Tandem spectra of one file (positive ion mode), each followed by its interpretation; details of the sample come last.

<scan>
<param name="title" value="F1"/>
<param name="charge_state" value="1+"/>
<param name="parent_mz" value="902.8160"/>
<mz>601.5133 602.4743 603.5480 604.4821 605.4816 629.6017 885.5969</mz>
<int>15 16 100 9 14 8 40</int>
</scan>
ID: The ion is C57H108NO6+. Confidence 0.97. Observed at 8.8 min.
Annotated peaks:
  629.6017 = C39H81O5+
  605.4816 = C37H65O6+
  601.5133 = C39H69O4+

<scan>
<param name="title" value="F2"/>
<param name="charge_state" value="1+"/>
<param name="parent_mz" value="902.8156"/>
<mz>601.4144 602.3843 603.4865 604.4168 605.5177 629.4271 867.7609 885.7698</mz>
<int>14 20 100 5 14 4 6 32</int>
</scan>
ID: The ion is C57H108NO6+. Confidence 0.95. Observed at 9.9 min.
Annotated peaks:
  605.5177 = C38H69O5+

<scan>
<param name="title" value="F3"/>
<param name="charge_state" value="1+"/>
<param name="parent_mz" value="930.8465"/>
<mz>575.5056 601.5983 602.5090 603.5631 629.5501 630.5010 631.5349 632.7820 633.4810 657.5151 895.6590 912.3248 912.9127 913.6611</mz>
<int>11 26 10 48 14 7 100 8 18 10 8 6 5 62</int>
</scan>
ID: The ion is C59H112NO6+. Confidence 0.90. Observed at 30.2 min.
Annotated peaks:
  631.5349 = C40H71O5+
  629.5501 = C41H73O4+
  602.5090 = C38H68NO4+
  575.5056 = C37H67O4+

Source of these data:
Species: Mus musculus
Acquired on: LTQ-FT Thermo Scientific
Preparation in this study: Lipid droplets isolated from mouse liver, lipids extracted, diluted 1:50 for TG and 1:3 for phospholipids; reverse-phase C18 UHPLC (Hypersil GOLD) with positive ESI on LTQ-FT Ultra.
Study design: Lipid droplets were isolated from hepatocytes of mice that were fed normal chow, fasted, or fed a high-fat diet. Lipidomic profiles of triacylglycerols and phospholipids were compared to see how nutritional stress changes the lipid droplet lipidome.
Treatment: fasted, normal chow diet
Method: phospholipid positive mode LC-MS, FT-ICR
Material: hepatocyte lipid droplets
Genotype: wild type
Dataset: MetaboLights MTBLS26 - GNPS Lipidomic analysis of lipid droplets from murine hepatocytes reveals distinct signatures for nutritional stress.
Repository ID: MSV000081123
